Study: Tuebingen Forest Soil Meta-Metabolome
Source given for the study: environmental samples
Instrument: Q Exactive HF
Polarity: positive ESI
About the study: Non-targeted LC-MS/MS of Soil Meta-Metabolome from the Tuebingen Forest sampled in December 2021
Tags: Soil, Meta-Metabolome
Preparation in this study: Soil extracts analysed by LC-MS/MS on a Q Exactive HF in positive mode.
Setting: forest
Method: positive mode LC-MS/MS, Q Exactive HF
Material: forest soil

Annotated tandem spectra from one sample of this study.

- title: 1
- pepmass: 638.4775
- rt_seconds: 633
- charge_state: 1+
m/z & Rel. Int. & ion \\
57.0706 & 15 & C4H9+ \\
74.0970 & 100 &  \\
81.0705 & 10 & C6H9+ \\
95.0859 & 16 & C7H11+ \\
109.1014 & 11 & C8H13+ \\
121.1015 & 8 &  \\
133.1011 & 8 &  \\
159.1166 & 16 &  \\
173.1325 & 30 &  \\
191.1795 & 13 & C14H23+ \\
-> Ion formula C40H64NO5+; adduct and structure open. Likely class: Prenol lipids. (p = 1.00)

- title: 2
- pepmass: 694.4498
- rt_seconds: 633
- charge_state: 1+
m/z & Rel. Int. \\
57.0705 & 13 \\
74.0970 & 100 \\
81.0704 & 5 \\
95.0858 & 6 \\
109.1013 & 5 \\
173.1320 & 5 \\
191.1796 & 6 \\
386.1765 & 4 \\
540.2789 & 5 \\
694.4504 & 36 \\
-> Unknown.

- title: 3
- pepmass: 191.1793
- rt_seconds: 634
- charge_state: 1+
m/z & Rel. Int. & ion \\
69.0705 & 26 & C5H9+ \\
83.0860 & 13 & C6H11+ \\
93.0704 & 21 & C7H9+ (C7H14 lost) \\
95.0859 & 54 & C7H11+ (C7H12 lost) \\
107.0858 & 34 & C8H11+ (C6H12 lost) \\
109.1015 & 47 & C8H13+ (C6H10 lost) \\
121.1013 & 52 &  \\
135.1168 & 76 &  \\
149.1325 & 35 & C11H17+ (C3H6 lost) \\
191.1793 & 100 & precursor \\
-> Ion formula C14H23+; adduct and structure open. (p = 1.00)

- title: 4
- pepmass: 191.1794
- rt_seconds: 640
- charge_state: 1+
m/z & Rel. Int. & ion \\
69.0705 & 29 & C5H9+ \\
83.0861 & 15 & C6H11+ \\
93.0703 & 24 & C7H9+ (C7H14 lost) \\
95.0859 & 53 & C7H11+ (C7H12 lost) \\
107.0858 & 38 & C8H11+ (C6H12 lost) \\
109.1014 & 53 & C8H13+ (C6H10 lost) \\
121.1013 & 52 &  \\
135.1169 & 73 &  \\
149.1325 & 36 & C11H17+ (C3H6 lost) \\
191.1794 & 100 & precursor \\
-> Ion formula C14H23+; adduct and structure open. (p = 1.00)

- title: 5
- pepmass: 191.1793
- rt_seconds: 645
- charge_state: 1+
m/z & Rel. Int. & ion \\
69.0705 & 26 & C5H9+ \\
83.0861 & 16 & C6H11+ \\
93.0703 & 21 & C7H9+ (C7H14 lost) \\
95.0859 & 52 & C7H11+ (C7H12 lost) \\
107.0858 & 33 & C8H11+ (C6H12 lost) \\
109.1015 & 52 & C8H13+ (C6H10 lost) \\
121.1013 & 50 &  \\
135.1168 & 75 &  \\
149.1325 & 37 & C11H17+ (C3H6 lost) \\
191.1793 & 100 & precursor \\
-> Ion formula C14H23+; adduct and structure open. (p = 1.00)

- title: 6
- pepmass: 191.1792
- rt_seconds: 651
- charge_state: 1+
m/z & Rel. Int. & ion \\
69.0705 & 28 & C5H9+ \\
83.0860 & 16 & C6H11+ \\
93.0703 & 21 & C7H9+ (C7H14 lost) \\
95.0859 & 51 & C7H11+ (C7H12 lost) \\
107.0858 & 33 & C8H11+ (C6H12 lost) \\
109.1014 & 51 & C8H13+ (C6H10 lost) \\
121.1013 & 52 &  \\
135.1168 & 75 &  \\
149.1325 & 36 & C11H17+ (C3H6 lost) \\
191.1793 & 100 & precursor \\
-> Ion formula C14H23+; adduct and structure open. (p = 1.00)

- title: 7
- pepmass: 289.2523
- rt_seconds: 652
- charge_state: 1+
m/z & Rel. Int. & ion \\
69.0705 & 7 & C5H9+ \\
81.0704 & 10 & C6H9+ \\
95.0859 & 21 & C7H11+ \\
107.0856 & 10 & C8H11+ \\
109.1014 & 16 & C8H13+ \\
121.1015 & 11 &  \\
135.1169 & 12 &  \\
149.1323 & 10 & C11H17+ \\
191.1792 & 100 & C14H23+ (C6H10O lost) \\
192.1827 & 17 &  \\
-> Ion formula C20H33O+; adduct and structure open. (p = 1.00)

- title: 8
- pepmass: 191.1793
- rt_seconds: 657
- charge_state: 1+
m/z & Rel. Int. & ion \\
69.0705 & 26 & C5H9+ \\
83.0861 & 16 & C6H11+ \\
93.0703 & 25 & C7H9+ (C7H14 lost) \\
95.0860 & 48 & C7H11+ (C7H12 lost) \\
107.0859 & 29 & C8H11+ (C6H12 lost) \\
109.1015 & 47 & C8H13+ (C6H10 lost) \\
121.1013 & 51 &  \\
135.1169 & 71 &  \\
149.1326 & 36 & C11H17+ (C3H6 lost) \\
191.1794 & 100 & precursor \\
-> Ion formula C14H23+; adduct and structure open. (p = 1.00)

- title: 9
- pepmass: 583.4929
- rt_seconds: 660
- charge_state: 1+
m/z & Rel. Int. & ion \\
55.0549 & 55 & C4H7+ \\
57.0705 & 54 & C4H9+ \\
67.0548 & 47 & C5H7+ \\
69.0705 & 100 & C5H9+ \\
81.0704 & 84 & C6H9+ \\
83.0860 & 90 & C6H11+ \\
95.0859 & 68 & C7H11+ \\
97.1015 & 62 & C7H13+ \\
121.1013 & 45 &  \\
135.1168 & 42 &  \\
-> Ion formula C35H67O6+; adduct and structure open. This ion alone may not settle the call. (p = 0.96)

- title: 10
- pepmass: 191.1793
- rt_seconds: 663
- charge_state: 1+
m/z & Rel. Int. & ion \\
69.0705 & 26 & C5H9+ \\
83.0859 & 15 & C6H11+ \\
93.0704 & 22 & C7H9+ (C7H14 lost) \\
95.0859 & 56 & C7H11+ (C7H12 lost) \\
107.0860 & 35 & C8H11+ (C6H12 lost) \\
109.1014 & 53 & C8H13+ (C6H10 lost) \\
121.1013 & 52 &  \\
135.1168 & 73 &  \\
149.1325 & 32 & C11H17+ (C3H6 lost) \\
191.1793 & 100 & precursor \\
-> Ion formula C14H23+; adduct and structure open. (p = 1.00)

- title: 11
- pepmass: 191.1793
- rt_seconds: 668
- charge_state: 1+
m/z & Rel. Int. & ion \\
69.0704 & 26 & C5H9+ \\
83.0861 & 14 & C6H11+ \\
93.0702 & 20 & C7H9+ (C7H14 lost) \\
95.0859 & 52 & C7H11+ (C7H12 lost) \\
107.0858 & 32 & C8H11+ (C6H12 lost) \\
109.1014 & 49 & C8H13+ (C6H10 lost) \\
121.1014 & 48 &  \\
135.1167 & 70 &  \\
149.1325 & 36 & C11H17+ (C3H6 lost) \\
191.1793 & 100 & precursor \\
-> Ion formula C14H23+; adduct and structure open. (p = 1.00)

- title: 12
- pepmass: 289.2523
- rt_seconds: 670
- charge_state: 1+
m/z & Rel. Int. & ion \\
81.0703 & 10 & C6H9+ \\
95.0859 & 19 & C7H11+ \\
107.0858 & 8 & C8H11+ \\
109.1014 & 14 & C8H13+ \\
121.1011 & 12 &  \\
135.1167 & 16 &  \\
149.1322 & 9 & C11H17+ \\
163.1484 & 7 & C12H19+ \\
191.1792 & 100 & C14H23+ (C6H10O lost) \\
192.1828 & 19 &  \\
-> Ion formula C20H33O+; adduct and structure open. (p = 1.00)

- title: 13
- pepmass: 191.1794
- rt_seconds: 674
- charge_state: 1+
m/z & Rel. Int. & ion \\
69.0704 & 27 & C5H9+ \\
83.0860 & 12 & C6H11+ \\
93.0704 & 19 & C7H9+ (C7H14 lost) \\
95.0859 & 54 & C7H11+ (C7H12 lost) \\
107.0858 & 31 & C8H11+ (C6H12 lost) \\
109.1015 & 47 & C8H13+ (C6H10 lost) \\
121.1013 & 46 &  \\
135.1168 & 69 &  \\
149.1324 & 35 & C11H17+ (C3H6 lost) \\
191.1792 & 100 & precursor \\
-> Ion formula C14H23+; adduct and structure open. (p = 1.00)

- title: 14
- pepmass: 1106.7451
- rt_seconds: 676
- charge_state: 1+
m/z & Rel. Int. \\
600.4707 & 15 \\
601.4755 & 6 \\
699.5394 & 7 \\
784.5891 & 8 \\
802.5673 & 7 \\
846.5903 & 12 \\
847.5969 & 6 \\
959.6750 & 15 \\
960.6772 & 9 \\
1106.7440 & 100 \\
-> Unassigned.

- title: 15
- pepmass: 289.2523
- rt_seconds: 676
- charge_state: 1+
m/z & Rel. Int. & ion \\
81.0704 & 8 & C6H9+ \\
95.0859 & 16 & C7H11+ \\
107.0859 & 7 & C8H11+ \\
109.1014 & 13 & C8H13+ \\
121.1014 & 10 &  \\
135.1168 & 17 &  \\
149.1321 & 8 & C11H17+ \\
163.1481 & 5 & C12H19+ \\
191.1793 & 100 & C14H23+ (C6H10O lost) \\
192.1827 & 17 &  \\
-> Ion formula C20H33O+; adduct and structure open. (p = 1.00)

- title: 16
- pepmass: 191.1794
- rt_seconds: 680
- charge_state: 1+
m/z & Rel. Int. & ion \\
69.0704 & 25 & C5H9+ \\
83.0860 & 16 & C6H11+ \\
93.0702 & 20 & C7H9+ (C7H14 lost) \\
95.0859 & 49 & C7H11+ (C7H12 lost) \\
107.0856 & 31 & C8H11+ (C6H12 lost) \\
109.1013 & 46 & C8H13+ (C6H10 lost) \\
121.1013 & 48 &  \\
135.1168 & 70 &  \\
149.1323 & 39 & C11H17+ (C3H6 lost) \\
191.1792 & 100 & precursor \\
-> Ion formula C14H23+; adduct and structure open. (p = 1.00)

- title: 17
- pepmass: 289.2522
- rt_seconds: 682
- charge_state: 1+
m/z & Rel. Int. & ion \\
81.0703 & 11 & C6H9+ \\
95.0859 & 23 & C7H11+ \\
107.0854 & 8 & C8H11+ \\
109.1015 & 13 & C8H13+ \\
121.1012 & 11 &  \\
135.1166 & 16 &  \\
149.1320 & 10 & C11H17+ \\
191.1793 & 100 & C14H23+ (C6H10O lost) \\
192.1828 & 17 &  \\
289.2526 & 8 & precursor \\
-> Ion formula C20H33O+; adduct and structure open. (p = 1.00)

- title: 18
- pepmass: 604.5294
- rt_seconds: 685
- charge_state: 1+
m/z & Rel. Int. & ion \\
57.0705 & 41 & C4H9+ \\
67.0548 & 44 & C5H7+ \\
74.0969 & 42 &  \\
81.0704 & 99 & C6H9+ \\
83.0861 & 39 & C6H11+ \\
93.0703 & 40 & C7H9+ \\
95.0859 & 100 & C7H11+ \\
109.1014 & 53 & C8H13+ \\
191.1795 & 40 & C14H23+ \\
266.2474 & 40 & C17H32NO+ \\
-> Ion formula C38H70NO4+; adduct and structure open. (p = 0.97)

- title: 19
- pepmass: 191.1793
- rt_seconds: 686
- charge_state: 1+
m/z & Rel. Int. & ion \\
69.0705 & 27 & C5H9+ \\
83.0861 & 17 & C6H11+ \\
93.0705 & 22 & C7H9+ (C7H14 lost) \\
95.0860 & 45 & C7H11+ (C7H12 lost) \\
107.0858 & 36 & C8H11+ (C6H12 lost) \\
109.1014 & 50 & C8H13+ (C6H10 lost) \\
121.1014 & 58 &  \\
135.1168 & 67 &  \\
149.1324 & 31 & C11H17+ (C3H6 lost) \\
191.1792 & 100 & precursor \\
-> Ion formula C14H23+; adduct and structure open. (p = 1.00)

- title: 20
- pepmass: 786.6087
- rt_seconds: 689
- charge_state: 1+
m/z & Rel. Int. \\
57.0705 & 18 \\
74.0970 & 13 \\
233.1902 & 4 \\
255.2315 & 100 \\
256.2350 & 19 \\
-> Unknown.

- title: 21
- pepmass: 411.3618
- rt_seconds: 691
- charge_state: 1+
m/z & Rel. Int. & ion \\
57.0705 & 9 & C4H9+ \\
69.0704 & 14 & C5H9+ \\
71.0861 & 10 & C5H11+ \\
74.0970 & 7 &  \\
81.0704 & 50 & C6H9+ \\
93.0705 & 8 & C7H9+ \\
95.0858 & 17 & C7H11+ \\
109.1013 & 9 & C8H13+ \\
157.1010 & 9 &  \\
411.3615 & 100 & precursor \\
-> Ion formula C29H47O+; adduct and structure open. Likely class: Steroids and steroid derivatives. (p = 1.00)

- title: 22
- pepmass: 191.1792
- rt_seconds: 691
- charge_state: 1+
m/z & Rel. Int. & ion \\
69.0705 & 29 & C5H9+ \\
83.0860 & 13 & C6H11+ \\
93.0702 & 22 & C7H9+ (C7H14 lost) \\
95.0859 & 53 & C7H11+ (C7H12 lost) \\
107.0858 & 35 & C8H11+ (C6H12 lost) \\
109.1015 & 49 & C8H13+ (C6H10 lost) \\
121.1013 & 51 &  \\
135.1169 & 66 &  \\
149.1324 & 41 & C11H17+ (C3H6 lost) \\
191.1793 & 100 & precursor \\
-> Ion formula C14H23+; adduct and structure open. (p = 1.00)

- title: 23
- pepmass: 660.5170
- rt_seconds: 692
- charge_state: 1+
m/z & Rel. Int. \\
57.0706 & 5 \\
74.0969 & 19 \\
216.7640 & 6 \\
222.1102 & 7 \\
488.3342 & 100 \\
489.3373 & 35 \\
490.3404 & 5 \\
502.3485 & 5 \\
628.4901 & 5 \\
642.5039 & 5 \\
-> Unknown.

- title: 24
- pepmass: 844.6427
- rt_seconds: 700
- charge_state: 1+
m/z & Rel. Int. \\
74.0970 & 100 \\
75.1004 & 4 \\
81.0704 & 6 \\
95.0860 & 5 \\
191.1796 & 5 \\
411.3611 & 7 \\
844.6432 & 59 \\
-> Not annotated.

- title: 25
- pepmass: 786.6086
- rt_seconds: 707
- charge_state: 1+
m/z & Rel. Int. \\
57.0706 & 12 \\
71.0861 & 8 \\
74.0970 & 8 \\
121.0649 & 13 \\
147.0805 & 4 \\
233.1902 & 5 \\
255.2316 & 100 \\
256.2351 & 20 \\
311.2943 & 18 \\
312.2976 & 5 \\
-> Not annotated.

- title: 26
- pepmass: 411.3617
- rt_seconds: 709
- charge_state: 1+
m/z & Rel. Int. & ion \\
57.0706 & 11 & C4H9+ \\
69.0706 & 13 & C5H9+ \\
71.0862 & 10 & C5H11+ \\
74.0970 & 12 &  \\
81.0704 & 63 & C6H9+ \\
95.0860 & 19 & C7H11+ \\
107.0860 & 8 & C8H11+ \\
109.1016 & 10 & C8H13+ \\
157.1012 & 10 &  \\
411.3618 & 100 & precursor \\
-> Ion formula C29H47O+; adduct and structure open. Likely class: Steroids and steroid derivatives. (p = 1.00)

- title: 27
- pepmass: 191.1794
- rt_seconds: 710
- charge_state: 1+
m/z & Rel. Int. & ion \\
69.0705 & 25 & C5H9+ \\
83.0861 & 13 & C6H11+ \\
93.0702 & 19 & C7H9+ (C7H14 lost) \\
95.0859 & 49 & C7H11+ (C7H12 lost) \\
107.0858 & 38 & C8H11+ (C6H12 lost) \\
109.1014 & 50 & C8H13+ (C6H10 lost) \\
121.1013 & 48 &  \\
135.1168 & 66 &  \\
149.1323 & 31 & C11H17+ (C3H6 lost) \\
191.1792 & 100 & precursor \\
-> Ion formula C14H23+; adduct and structure open. (p = 1.00)

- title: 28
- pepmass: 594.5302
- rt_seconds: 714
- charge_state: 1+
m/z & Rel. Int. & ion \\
57.0706 & 99 & C4H9+ \\
59.0498 & 63 & C3H7O+ \\
69.0705 & 15 & C5H9+ \\
71.0861 & 100 & C5H11+ \\
74.0970 & 37 &  \\
81.0704 & 14 & C6H9+ \\
83.0860 & 17 & C6H11+ \\
85.1017 & 63 & C6H13+ \\
95.0861 & 19 & C7H11+ \\
191.1794 & 17 & C14H23+ \\
-> Ion formula C33H72NO7+; adduct and structure open. (p = 0.98)

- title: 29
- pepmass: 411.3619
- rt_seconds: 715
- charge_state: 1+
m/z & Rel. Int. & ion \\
57.0705 & 10 & C4H9+ \\
69.0705 & 10 & C5H9+ \\
71.0863 & 10 & C5H11+ \\
74.0970 & 11 &  \\
81.0704 & 53 & C6H9+ \\
93.0699 & 8 & C7H9+ \\
95.0859 & 13 & C7H11+ \\
107.0493 & 10 & C7H7O+ \\
157.1013 & 8 &  \\
411.3622 & 100 & precursor \\
-> Ion formula C29H47O+; adduct and structure open. (p = 0.98)

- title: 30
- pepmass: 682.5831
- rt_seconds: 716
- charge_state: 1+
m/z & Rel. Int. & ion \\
57.0705 & 100 & C4H9+ \\
59.0498 & 25 & C3H7O+ \\
69.0705 & 13 & C5H9+ \\
71.0861 & 93 & C5H11+ \\
74.0969 & 68 &  \\
81.0703 & 12 & C6H9+ \\
85.1016 & 63 & C6H13+ \\
89.0601 & 23 &  \\
95.0858 & 13 & C7H11+ \\
97.1015 & 13 & C7H13+ \\
-> Ion formula C37H80NO9+; adduct and structure open. (p = 0.93)

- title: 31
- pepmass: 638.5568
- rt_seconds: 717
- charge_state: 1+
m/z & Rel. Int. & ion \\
57.0705 & 94 & C4H9+ \\
59.0498 & 31 & C3H7O+ \\
69.0704 & 10 & C5H9+ \\
71.0861 & 100 & C5H11+ \\
74.0970 & 38 &  \\
83.0860 & 9 & C6H11+ \\
85.1016 & 66 & C6H13+ \\
89.0602 & 22 &  \\
97.1014 & 10 & C7H13+ \\
99.1172 & 12 & C7H15+ \\
-> Ion formula C35H76NO8+; adduct and structure open. Likely class: Organooxygen compounds. (p = 0.93)

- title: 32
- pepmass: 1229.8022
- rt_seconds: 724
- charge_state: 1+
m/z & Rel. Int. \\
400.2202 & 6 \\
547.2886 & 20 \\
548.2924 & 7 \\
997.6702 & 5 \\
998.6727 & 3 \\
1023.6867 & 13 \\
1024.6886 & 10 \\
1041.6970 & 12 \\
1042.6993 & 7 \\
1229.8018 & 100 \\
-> Not annotated.

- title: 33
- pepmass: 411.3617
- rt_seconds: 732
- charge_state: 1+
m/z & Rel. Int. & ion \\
57.0706 & 13 & C4H9+ \\
69.0704 & 15 & C5H9+ \\
71.0859 & 10 & C5H11+ \\
74.0970 & 18 &  \\
81.0704 & 61 & C6H9+ \\
83.0856 & 8 & C6H11+ \\
95.0858 & 18 & C7H11+ \\
107.0493 & 10 & C7H7O+ \\
157.1012 & 10 &  \\
411.3618 & 100 & precursor \\
-> Ion formula C29H47O+; adduct and structure open. (p = 1.00)

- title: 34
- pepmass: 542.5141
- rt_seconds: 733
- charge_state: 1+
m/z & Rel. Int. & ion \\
57.0705 & 17 & C4H9+ \\
60.0450 & 100 & C2H6NO+ \\
69.0705 & 14 & C5H9+ \\
81.0704 & 17 & C6H9+ \\
95.0860 & 19 & C7H11+ \\
218.2425 & 15 &  \\
264.2674 & 17 &  \\
282.2791 & 15 & C18H36NO+ \\
300.2890 & 19 &  \\
524.5043 & 25 & C33H66NO3+ (H2O lost) \\
-> C33H68NO4+; most likely C33H67NO4 as [M+H]+. No structure assigned. (p = 0.91)

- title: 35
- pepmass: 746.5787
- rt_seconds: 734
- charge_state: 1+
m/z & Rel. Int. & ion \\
57.0705 & 49 & C4H9+ \\
69.0704 & 44 & C5H9+ \\
74.0970 & 58 & C4H12N+ \\
81.0704 & 44 & C6H9+ \\
83.0859 & 34 & C6H11+ \\
95.0858 & 54 & C7H11+ \\
109.1016 & 31 & C8H13+ \\
299.2576 & 100 & C18H35O3+ \\
325.2733 & 76 & C20H37O3+ \\
549.4866 & 36 &  \\
-> Precursor ion composition C41H80NO10+; no structure assigned.

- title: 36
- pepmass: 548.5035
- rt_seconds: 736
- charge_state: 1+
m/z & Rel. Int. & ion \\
67.0548 & 14 & C5H7+ \\
69.0705 & 12 & C5H9+ \\
81.0704 & 17 & C6H9+ \\
82.0656 & 11 & C5H8N+ \\
95.0859 & 16 & C7H11+ \\
252.2681 & 10 & C17H34N+ \\
262.2527 & 10 & C18H32N+ \\
264.2682 & 100 & C18H34N+ \\
265.2717 & 22 &  \\
282.2789 & 15 & C18H36NO+ \\
-> Level 3: Cer 18:1;O2/17:2 | C35H65NO3 | [M+H]+. Double-bond positions are not determined.

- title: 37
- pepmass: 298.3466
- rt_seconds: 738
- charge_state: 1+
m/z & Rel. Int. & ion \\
57.0705 & 5 & C4H9+ \\
71.0859 & 3 & C5H11+ \\
74.0970 & 18 & C4H12N+ \\
133.1009 & 3 &  \\
145.1007 & 3 &  \\
155.0854 & 2 &  \\
217.7975 & 2 &  \\
217.8240 & 3 &  \\
253.1951 & 3 &  \\
298.3466 & 100 & precursor \\
-> Ion formula C20H44N+; adduct and structure open. (p = 1.00)

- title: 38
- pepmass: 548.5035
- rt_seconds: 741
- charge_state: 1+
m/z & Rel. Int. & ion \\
57.0705 & 18 & C4H9+ \\
67.0549 & 13 & C5H7+ \\
69.0705 & 13 & C5H9+ \\
81.0704 & 14 & C6H9+ \\
82.0656 & 11 & C5H8N+ \\
95.0859 & 18 & C7H11+ \\
252.2684 & 10 & C17H34N+ \\
264.2683 & 100 & C18H34N+ \\
265.2719 & 22 &  \\
282.2789 & 15 & C18H36NO+ \\
-> Head-group and chain ions give ceramide: Cer 18:1;O2/17:2, C35H65NO3, [M+H]+.
